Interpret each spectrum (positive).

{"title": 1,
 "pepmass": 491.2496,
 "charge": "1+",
 "ms2": {"344.1817": [100, "C15H26N3O6+ loss of C9H9NO"],"217.1337": [62, "C13H17N2O+"],"227.1027": [61, "C10H15N2O4+"],"245.1284": [53, "C14H17N2O2+"],"120.0808": 45,"491.2499": [37, "C24H35N4O7+ (precursor)"],"229.1184": [35, "C10H17N2O4+"],"263.1390": [30, "C14H19N2O3+"],"374.1709": [29, "C19H24N3O5+ loss of C5H11NO2"],"116.0706": [25, "C5H10NO2+"],"129.1023": [18, "C6H13N2O+"],"199.1078": [16, "C9H15N2O3+"],"183.1130": [15, "C9H15N2O2+"],"102.0548": [11, "C4H8NO2+"],"345.1850": 11,"213.1232": [10, "C10H17N2O3+"],"201.1233": [9, "C9H17N2O3+"],"183.1492": [9, "C10H19N2O+"],"110.0713": [8, "C5H8N3+"],"392.1812": [8, "C19H26N3O6+ loss of C5H9NO"],"326.1709": [7, "C15H24N3O5+ loss of C9H11NO2"],"215.1389": [7, "C10H19N2O3+"],"247.1286": [7, "C10H19N2O5+"],"281.1131": [6, "C13H17N2O5+"],"264.1424": 6,"229.1541": [6, "C11H21N2O3+"],"159.0917": [5, "C10H11N2+"],"346.1754": [4, "C18H24N3O4+ loss of C6H11NO3"],"166.0862": [4, "C9H12NO2+"],"188.0706": [4, "C11H10NO2+"],"246.1321": 4,"136.0759": [4, "C8H10NO+"],"130.0500": [4, "C5H8NO3+"],"219.1490": 4,"195.1129": 4,"118.0865": 4}}
ID: Likely formula C24H34N4O7 ([M+H]+, ion C24H35N4O7+). Class: Polypeptides. (p = 0.96). Retention 2.8 min.
Chance of each structure for C24H34N4O7 [M+H]+: CC(C)C(NC(=O)C(CCC(=O)O)NC(=O)C1CCCN1C(=O)C(N)Cc1ccccc1)C(=O)O (in silico) (23%); not listed (77%)

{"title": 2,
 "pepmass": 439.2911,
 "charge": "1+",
 "ms2": {"326.2076": [100, "C16H28N3O4+ loss of C6H11NO"],"183.1493": [57, "C10H19N2O+"],"211.1442": [55, "C11H19N2O2+"],"229.1549": [46, "C11H21N2O3+"],"307.1290": 28,"308.1325": 14,"261.1237": 14,"169.1336": [12, "C9H17N2O+"],"244.1658": [12, "C11H22N3O3+ loss of C11H17NO2"],"327.2112": 10,"219.1164": [8, "C17H15+"],"263.1060": 8,"251.1185": 8,"142.0864": [7, "C7H12NO2+"],"126.0551": [7, "C6H8NO2+"],"374.2073": 7,"262.1270": 7,"423.2032": 7,"277.1184": 6,"116.0707": [6, "C5H10NO2+"],"375.2109": 6,"439.2912": [5, "C22H39N4O5+ (precursor)"],"226.1552": [5, "C11H20N3O2+"],"260.0916": 5,"390.2026": 5,"197.1284": [5, "C10H17N2O2+"],"184.0969": [5, "C9H14NO3+"],"129.1022": [5, "C6H13N2O+"],"230.1582": 4,"391.2067": 4,"214.0863": 4,"195.1129": 3,"264.1094": 3,"131.1179": 3,"212.1475": 3,"184.1527": 3}}
ID: Likely formula C22H38N4O5 ([M+H]+, ion C22H39N4O5+). Class: Polypeptides. (p = 0.94). Retention 2.9 min.
Chance of each structure for C22H38N4O5 [M+H]+: CC(C)CC(N)C(=O)N1CCCC1C(=O)N1CCCC1C(=O)NC(CC(C)C)C(=O)O (9%); CCC(C)C(N)C(=O)N1CCCC1C(=O)N1CCCC1C(=O)NC(CC(C)C)C(=O)O (in silico) (7%); CCC(C)C(NC(=O)C1CCCN1C(=O)C1CCCN1C(=O)C(N)CC(C)C)C(=O)O (in silico) (4%); CCC(C)C(N)C(=O)N1CCCC1C(=O)N1CCCC1C(=O)NC(C(=O)O)C(C)CC (in silico) (4%); not listed (76%)

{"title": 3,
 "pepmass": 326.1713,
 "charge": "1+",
 "ms2": {"309.1446": [100, "C15H21N2O5+ loss of NH3"],"326.1712": [60, "C15H24N3O5+ (precursor)"],"181.0972": [29, "C9H13N2O2+ loss of C6H11NO3"],"280.1656": [20, "C14H22N3O3+ loss of CH2O2"],"116.0707": [20, "C5H10NO2+"],"310.1481": 9,"183.1128": [7, "C9H15N2O2+ loss of C6H9NO3"],"282.1447": [6, "C13H20N3O4+ loss of C2H4O"],"263.1389": [6, "C14H19N2O3+ loss of CH5NO2"],"229.1548": 4,"165.0660": 3,"138.0913": 3,"165.1025": 3,"308.1608": 2,"283.1653": 2,"281.1690": 2,"164.0711": 2,"229.1186": 2,"291.1339": 2,"160.0509": 2,"227.1028": 2,"120.0811": 1,"265.1182": 1,"281.1501": 1,"167.0817": 1}}
ID: Composition C15H24N3O5+; not identified further. (p = 0.99). Retention 2.9 min.

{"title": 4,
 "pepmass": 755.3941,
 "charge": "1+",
 "ms2": {"229.1548": [100, "C11H21N2O3+"],"212.1031": [72, "C9H14N3O3+"],"440.2505": 34,"184.1082": [8, "C8H14N3O2+"],"230.1584": 5,"167.0816": [5, "C8H11N2O2+"],"343.1978": 4,"441.2542": 4,"195.0765": 4,"423.2238": 4,"213.1067": 3,"316.1505": 3,"377.2186": 3,"482.2248": 3,"413.2034": 3,"309.1579": 2,"510.2198": 2,"527.2454": 2,"325.1870": 2,"397.1362": 2,"414.1626": 2,"553.3352": 2,"115.0866": 2,"292.1293": 2,"326.1715": 2,"264.1341": 2,"300.1190": 2,"385.2083": 2,"405.2137": 2,"354.1671": 1,"183.1494": 1,"351.1307": 1,"340.1515": 1,"394.2455": 1,"203.0663": 1}}
ID: Likely formula C33H54N8O12 ([M+H]+, ion C33H55N8O12+). (p = 0.94). Retention 2.9 min.

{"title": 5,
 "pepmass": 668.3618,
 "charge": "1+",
 "ms2": {"229.1547": [100, "C11H21N2O3+"],"212.1030": [59, "C9H14N3O3+"],"440.2504": 25,"230.1583": 6,"184.1081": [6, "C8H14N3O2+"],"195.0764": [4, "C9H11N2O3+"],"343.1977": 4,"441.2536": 3,"423.2234": 3,"167.0816": 3,"201.1233": 3,"213.1067": 3,"377.2185": 3,"326.1710": 2,"292.1291": 2,"229.1183": 2,"309.1588": 2,"183.1492": 1,"264.1342": 1,"395.1925": 1}}
ID: Likely formula C30H49N7O10 ([M+H]+, ion C30H50N7O10+). Class: Peptidomimetics. (p = 1.00). Retention 2.9 min.

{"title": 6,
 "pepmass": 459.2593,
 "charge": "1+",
 "ms2": {"360.1920": [100, "C19H26N3O4+ loss of C5H9NO"],"169.1336": [72, "C9H17N2O+"],"197.1285": [56, "C10H17N2O2+"],"263.1392": [52, "C14H19N2O3+ loss of C10H16N2O2"],"229.1183": [14, "C10H17N2O4+"],"361.1953": 11,"159.0918": [10, "C10H11N2+"],"201.1233": [10, "C9H17N2O3+"],"231.1705": [9, "C11H23N2O3+"],"215.1027": [6, "C9H15N2O4+"],"126.0551": [6, "C6H8NO2+"],"459.2599": [5, "C24H35N4O5+ (precursor)"],"129.1022": [5, "C6H13N2O+"],"264.1428": 5,"116.0706": [4, "C5H10NO2+"],"120.0808": 4,"170.1367": 4,"187.1078": 4,"195.1127": 4,"215.1390": 4,"245.1856": 4,"302.1508": 3,"198.1320": 3,"285.1234": 3,"166.0863": 3,"185.1649": 3,"160.0951": 2,"110.0714": 2,"229.1546": 2,"230.1219": 2,"216.1425": 2,"230.1582": 2,"328.1859": 2,"132.1019": 2,"294.1816": 1,"245.1288": 1}}
ID: Likely formula C24H34N4O5 ([M+H]+, ion C24H35N4O5+). Class: Polypeptides. (p = 0.96). Retention 3.0 min.
Chance of each structure for C24H34N4O5 [M+H]+: CC(C)C(N)C(=O)N1CCCC1C(=O)N1CCCC1C(=O)NC(Cc1ccccc1)C(=O)O (in silico) (23%); not listed (77%)

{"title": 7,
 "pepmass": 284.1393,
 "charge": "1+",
 "ms2": {"130.0652": [100, "C9H8N+ indolylmethyl (quinolinium)"],"284.1393": [26, "C16H18N3O2+ (precursor)"],"170.0601": [13, "C11H8NO+ loss of C5H10N2O"],"132.0808": [8, "C9H10N+ (*Cc1c[nH]c2ccccc12)"],"131.0685": 5,"267.1128": 3,"115.0866": [3, "C5H11N2O+ loss of C11H7NO"],"153.0659": [3, "C7H9N2O2+ (*C1NC(=O)C2CCCN2C1=O)"],"125.0710": [2, "C6H9N2O+ loss of C10H9NO"],"159.0918": [2, "C10H11N2+ tryptophan immonium"],"239.1179": [2, "C15H15N2O+ loss of CH3NO"],"116.0707": 1,"155.0816": [1, "C7H11N2O2+ (*C1NC(=O)C2CCCN2C1=O)"],"118.0652": [1, "C8H8N+ (*c1c[nH]c2ccccc12)"]}}
ID: Level 2: cyclo(L-Trp-L-Pro) | C16H17N3O2 | [M+H]+ | O=C1NC(Cc2c[nH]c3ccccc23)C(=O)N2CCCC12. (Carboxylic acids and derivatives). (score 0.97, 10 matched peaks). Retention 3.0 min.

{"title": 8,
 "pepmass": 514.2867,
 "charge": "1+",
 "ms2": {"229.1549": [100, "C11H21N2O3+"],"286.1762": [50, "C13H24N3O4+"],"155.0816": [32, "C7H11N2O2+"],"211.1079": [20, "C10H15N2O3+"],"201.1234": [17, "C9H17N2O3+"],"127.0867": [15, "C6H11N2O+"],"229.1186": [13, "C10H17N2O4+"],"286.1403": [13, "C12H20N3O5+"],"268.1293": [12, "C12H18N3O4+"],"230.1588": 7,"409.2451": [6, "C20H33N4O5+ loss of C3H7NO3"],"129.1024": [6, "C6H13N2O+"],"116.0707": [5, "C5H10NO2+"],"268.1656": [5, "C13H22N3O3+"],"132.1019": [5, "C6H14NO2+"],"383.1562": [5, "C16H23N4O7+ loss of C7H17NO"],"296.1601": 4,"287.1800": 4,"496.2767": 3,"247.1290": 3,"383.1928": 3,"143.1182": 3,"215.1394": 3,"240.1707": 3,"110.0713": 3,"240.1346": 2,"326.1347": 2,"183.1493": 2,"181.0974": 2,"233.1651": 2,"269.1495": 2,"189.1232": 2,"282.1452": 2,"130.0653": 2,"326.1716": 2,"173.0919": 2}}
ID: Likely formula C23H39N5O8 ([M+H]+, ion C23H40N5O8+). Class: Polypeptides. (p = 0.94). Retention 3.0 min.

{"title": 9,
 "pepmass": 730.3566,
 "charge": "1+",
 "ms2": {"244.1657": [100, "C11H22N3O3+"],"730.3594": [69, "C35H52N7O8S+ (precursor)"],"226.1551": [31, "C11H20N3O2+"],"217.1337": [23, "C13H17N2O+"],"340.1327": 21,"129.1023": [21, "C6H13N2O+"],"330.1296": 19,"488.2870": 18,"201.0870": [17, "C8H13N2O4+"],"443.2137": 15,"147.1129": [9, "C6H15N2O2+"],"459.2064": 6,"245.1288": [5, "C14H17N2O2+"],"173.0922": [5, "C7H13N2O3+"],"245.1691": 4,"243.1345": 4,"130.0864": 4,"415.2194": 4,"391.2349": 4,"120.0809": 4,"489.2900": 3,"372.1771": 3,"116.0706": 3,"354.1672": 2,"263.1393": 2,"487.2013": 2,"227.1390": 2,"444.2169": 2,"425.2037": 2,"227.1755": 2,"199.1803": 2,"257.0968": 2,"101.1073": 2,"341.1368": 2,"556.2977": 2,"213.1238": 2}}
ID: Likely formula C35H51N7O8S ([M+H]+, ion C35H52N7O8S+). (p = 0.92). Retention 3.1 min.
Chance of each structure for C35H51N7O8S [M+H]+: CSCCC(NC(=O)C1CCC(=O)N1)C(=O)N1CCCC1C(=O)NC(Cc1ccccc1)C(=O)N1CCCC1C(=O)NC(CCCCN)C(=O)O (in silico) (23%); not listed (77%)

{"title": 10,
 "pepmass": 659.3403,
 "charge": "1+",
 "ms2": {"344.1818": [100, "C15H26N3O6+"],"227.1028": 55,"169.0972": [20, "C8H13N2O2+"],"120.0809": 18,"491.2503": [17, "C24H35N4O7+ loss of C8H12N2O2"],"199.1078": [13, "C9H15N2O3+"],"141.1023": [13, "C7H13N2O+"],"229.1184": 12,"659.3406": [12, "C32H47N6O9+ (precursor)"],"245.1286": [10, "C14H17N2O2+"],"316.1662": [9, "C17H22N3O3+"],"345.1852": 8,"217.1339": [7, "C13H17N2O+"],"300.1555": [6, "C13H22N3O5+"],"326.1711": [6, "C15H24N3O5+"],"247.1288": [6, "C10H19N2O5+"],"374.1714": [4, "C19H24N3O5+"],"358.1969": [4, "C16H28N3O6+"],"298.1553": 4,"211.1442": 4,"245.1136": 3,"183.1491": 3,"228.1064": 3,"542.2603": 3,"588.3036": 3,"213.1238": 2,"492.2527": 2,"413.2193": 2,"298.1397": 2,"116.0707": 2,"229.1549": 2,"187.0717": 1,"110.0714": 1,"288.1697": 1,"201.1230": 1,"129.1021": 1}}
ID: Likely formula C32H46N6O9 ([M+H]+, ion C32H47N6O9+). (p = 0.99). Retention 3.2 min.
Chance of each structure for C32H46N6O9 [M+H]+: CC(N)C(=O)N1CCCC1C(=O)NC(Cc1ccccc1)C(=O)N1CCCC1C(=O)NC(CCC(=O)O)C(=O)NC(C(=O)O)C(C)C (in silico) (23%); not listed (77%)

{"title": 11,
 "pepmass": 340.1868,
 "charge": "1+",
 "ms2": {"323.1608": [100, "C16H23N2O5+ loss of NH3"],"340.1870": [54, "C16H26N3O5+ (precursor)"],"181.0972": [32, "C9H13N2O2+ loss of C7H13NO3"],"294.1814": [18, "C15H24N3O3+ loss of CH2O2"],"324.1638": 9,"243.1341": [5, "C11H19N2O4+ loss of C5H7NO"],"296.1606": [5, "C14H22N3O4+ loss of C2H4O"],"322.1767": [4, "C16H24N3O4+ loss of H2O"],"165.1021": 4,"297.1808": 4,"165.0660": 4,"212.0819": 3,"277.1548": 3,"213.0659": 3,"138.0914": 3,"164.0706": 2,"197.1284": 2,"209.0785": 2,"295.1843": 1,"227.1025": 1,"120.0807": 1,"130.0650": 1,"295.1656": 1,"278.1286": 1,"305.1494": 1,"182.1006": 1,"279.1340": 1}}
ID: Likely formula C16H25N3O5 ([M+H]+, ion C16H26N3O5+). (p = 0.72). Retention 3.6 min.

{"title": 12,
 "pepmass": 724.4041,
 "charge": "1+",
 "ms2": {"365.2185": 100,"337.2235": 79,"480.2820": [68, "C23H38N5O6+"],"724.4028": [24, "C37H54N7O8+ (precursor)"],"183.1494": [19, "C10H19N2O+"],"609.3407": 14,"252.1345": [11, "C12H18N3O3+"],"366.2218": 10,"211.1444": [10, "C11H19N2O2+"],"245.1287": [9, "C14H17N2O2+"],"481.2850": 9,"581.3444": 8,"155.0815": [8, "C7H11N2O2+"],"338.2269": 7,"627.3511": [7, "C32H47N6O7+ loss of C5H7NO"],"217.1336": [6, "C13H17N2O+"],"326.2071": 5,"399.2027": 4,"116.0705": 3,"268.1653": 3,"484.2931": 3,"383.2291": 3,"371.2079": 2,"512.2874": 2,"610.3414": 2,"120.0807": 2,"496.2567": 2,"467.2643": 2,"240.1706": 2,"129.1020": 1,"706.3922": 1,"229.1549": 1,"313.1903": 1,"468.2641": 1,"628.3526": 1,"250.1549": 1}}
ID: Likely formula C37H53N7O8 ([M+H]+, ion C37H54N7O8+). Class: Polypeptides. (p = 0.99). Retention 3.6 min.
Chance of each structure for C37H53N7O8 [M+H]+: CCC(C)C(NC(=O)C1CCCN1C(=O)CNC(=O)C1CCCN1C(=O)C(Cc1ccccc1)NC(=O)C1CCCN1)C(=O)N1CCCC1C(=O)O (in silico) (15%); CC(C)CC(NC(=O)C1CCCN1C(=O)CNC(=O)C1CCCN1C(=O)C(Cc1ccccc1)NC(=O)C1CCCN1)C(=O)N1CCCC1C(=O)O (in silico) (3%); not listed (82%)

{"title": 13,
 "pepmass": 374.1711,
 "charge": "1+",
 "ms2": {"357.1448": [100, "C19H21N2O5+ loss of NH3"],"374.1714": [53, "C19H24N3O5+ (precursor)"],"181.0973": [43, "C9H13N2O2+ loss of C10H11NO3"],"328.1659": [14, "C18H22N3O3+ loss of CH2O2"],"358.1481": 11,"330.1449": [5, "C17H20N3O4+ loss of C2H4O"],"165.0660": [5, "C8H9N2O2+"],"165.1025": [4, "C9H13N2O+"],"311.1395": [4, "C18H19N2O3+ loss of CH5NO2"],"164.0707": [4, "C9H10NO2+"],"138.0915": 3,"277.1181": 3,"331.1649": 2,"356.1611": 2,"182.1005": 2,"339.1333": 2,"329.1696": 2,"120.0804": 2,"227.1022": 1,"136.0753": 1,"123.0801": 1,"329.1494": 1,"313.1184": 1,"311.1030": 1,"287.1391": 1,"167.0812": 1}}
ID: Composition C19H24N3O5+; not identified further. (p = 0.98). Retention 3.7 min.

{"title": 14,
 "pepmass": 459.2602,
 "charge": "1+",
 "ms2": {"314.1865": [100, "C18H24N3O2+ loss of C6H11NO3"],"356.1971": [58, "C20H26N3O3+ loss of C4H9NO2"],"328.2022": [52, "C19H26N3O2+ loss of C5H9NO3"],"413.2550": [44, "C23H33N4O3+ loss of CH2O2"],"342.1815": [37, "C19H24N3O3+ loss of C5H11NO2"],"441.2498": [17, "C24H33N4O4+ loss of H2O"],"297.1600": [14, "C18H21N2O2+ loss of C6H14N2O3"],"286.1915": [10, "C17H24N3O+ loss of C7H11NO4"],"215.1181": [10, "C13H15N2O+"],"315.1902": 9,"243.1130": [9, "C14H15N2O2+"],"325.1550": [7, "C19H21N2O3+ loss of C5H14N2O2"],"357.2005": 6,"385.2603": [6, "C22H33N4O2+ loss of C2H2O3"],"198.0914": [6, "C13H12NO+"],"414.2580": 5,"329.2053": 4,"269.1648": 4,"120.0808": 3,"200.1068": 3,"343.1848": 3,"442.2524": 2,"259.1806": 2,"298.1632": 2,"219.1498": 2,"226.0863": 1,"396.2285": 1,"199.1444": 1,"195.1127": 1}}
ID: Likely formula C24H34N4O5 ([M+H]+, ion C24H35N4O5+). (p = 0.97). Retention 4.1 min.

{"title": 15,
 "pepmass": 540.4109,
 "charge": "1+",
 "ms2": {"157.1224": [100, "C9H17O2+"],"115.0754": [47, "C6H11O2+"],"117.0910": [16, "C6H13O2+"],"123.0804": [14, "C8H11O+"],"123.0416": 12,"175.1334": [10, "C9H19O3+"],"113.0597": [9, "C6H9O2+"],"101.0598": [7, "C5H9O2+"],"215.1642": [7, "C12H23O3+"],"336.2900": 7,"101.0962": [6, "C6H13O+"],"181.0836": 6,"109.0648": [6, "C7H9O+"],"158.1260": 5,"111.0807": [5, "C7H11O+"],"131.0703": [5, "C6H11O3+"],"137.0963": 4,"195.0996": 4,"157.0860": 3,"295.1519": 3,"237.1096": 3,"253.1043": 3,"169.0858": 3,"137.0569": 3,"223.0939": 3,"121.1011": 3,"125.0596": 3,"354.3002": 2,"127.0755": 2,"107.0855": 2,"302.7475": 2,"515.4355": 2,"498.6613": 2,"116.0788": 2,"121.0109": 2,"119.0154": 2}}
ID: Likely formula C27H54O9 ([M+NH4]+, ion C27H58NO9+). (p = 0.93). Retention 7.0 min.
Chance of each structure for C27H54O9 [M+NH4]+: C=CCOCC(C)OCC(C)OCC(C)OCC(C)OCC(C)OCC(C)OCC(C)OCC(C)O (in silico) (14%); C=CCOC(C)COC(C)COC(C)COC(C)COC(C)COC(C)COC(C)COC(C)CO (in silico) (4%); not listed (82%)

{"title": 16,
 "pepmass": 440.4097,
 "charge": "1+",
 "ms2": {"440.4101": [100, "C27H54NO3+ (precursor)"],"340.3213": [65, "C21H42NO2+ loss of C6H12O"],"283.2633": [15, "C18H35O2+ loss of C9H19NO"],"300.2898": [13, "C18H38NO2+ loss of C9H16O"],"341.3245": 8,"123.0416": 2,"123.1168": 2,"384.3485": 2,"102.0913": 2,"123.0805": 2,"284.2671": 1,"137.0572": 1,"301.2930": 1,"184.1697": 1,"311.1465": 1,"237.1099": 1,"109.1012": 1,"101.0598": 1,"113.0596": 1}}
ID: Likely formula C27H53NO3 ([M+H]+, ion C27H54NO3+). Class: Fatty Acyls. (p = 0.96). Retention 7.5 min.
Chance of each structure for C27H53NO3 [M+H]+: CCCCCCCCCCCCCCCC(=O)OCCN1C(C)(C)CC(O)CC1(C)C (in silico) (21%); not listed (79%)

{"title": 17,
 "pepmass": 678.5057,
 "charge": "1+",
 "ms2": {"537.4879": [100, "C34H65O4+ loss of C2H8NO4P"],"133.0860": 21,"538.4911": 19,"291.2319": [12, "C19H31O2+"],"247.2056": [7, "C17H27O+"],"109.1012": [6, "C8H13+"],"177.1121": 5,"123.1169": [5, "C9H15+"],"165.0912": 4,"111.1169": 4,"131.0703": 3,"137.1325": 3,"125.1325": 2,"268.2635": 2,"147.0804": 2,"121.0647": 2,"209.1174": 2,"123.0803": 2,"151.1483": 2,"299.2581": 2,"273.2218": 1,"175.0966": 1,"335.2578": 1,"292.2358": 1,"239.2371": 1,"191.1067": 1,"163.1120": 1,"211.1332": 1,"130.0863": 1,"313.2734": 1,"221.1385": 1}}
ID: Level 3: PE 31:0 | C36H72NO8P | [M+H]+. Retention 7.7 min.

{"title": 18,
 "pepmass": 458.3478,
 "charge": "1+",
 "ms2": {"315.1804": [100, "C16H27O6+ loss of C9H21N"],"133.0860": 74,"165.0911": [66, "C10H13O2+"],"121.0649": [39, "C8H9O+"],"209.1173": [32, "C12H17O3+"],"291.2320": 24,"247.2057": [15, "C17H27O+"],"177.1122": 10,"316.1839": 9,"441.3212": [9, "C25H45O6+ loss of NH3"],"123.0418": 8,"137.0574": 7,"227.1281": [7, "C12H19O4+"],"147.0805": [7, "C10H11O+"],"271.1542": [7, "C14H23O5+ loss of C11H25NO"],"123.0805": [4, "C8H11O+"],"109.1012": [4, "C8H13+"],"292.2353": 4,"269.1360": 4,"255.1203": 4,"181.0836": 4,"197.0784": 3,"137.0960": 3,"113.0598": 3,"162.0914": 3,"163.1116": 3,"166.0945": 3,"123.1169": 2,"134.0891": 2,"335.2581": 2,"109.0650": 2,"210.1205": 2,"121.1012": 2,"130.0863": 2,"183.1016": 2,"139.0756": 2}}
ID: Likely formula C25H44O6 ([M+NH4]+, ion C25H48NO6+). Class: Benzene and substituted derivatives. (p = 0.98). Retention 7.7 min.
Chance of each structure for C25H44O6 [M+NH4]+: CCCCCCC(C)(C)c1ccc(OCCOCCOCCOCCOCCO)cc1 (43%); CCCCCCCCCc1ccc(OCCOCCOCCOCCOCCO)cc1 (11%); CCCCCC(C)(CC)c1ccc(OCCOCCOCCOCCOCCO)cc1 (4%); CCC(C)CCC(CC)c1ccc(OCCOCCOCCOCCOCCO)cc1 (4%); not listed (38%)

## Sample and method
Sample origin: Streptomyces sp.
Instrument: Q Exactive
Medium: ISP-2 agar
Time: 14 days
Method: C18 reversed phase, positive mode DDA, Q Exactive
Material: culture extract
Extract: methanol
Study: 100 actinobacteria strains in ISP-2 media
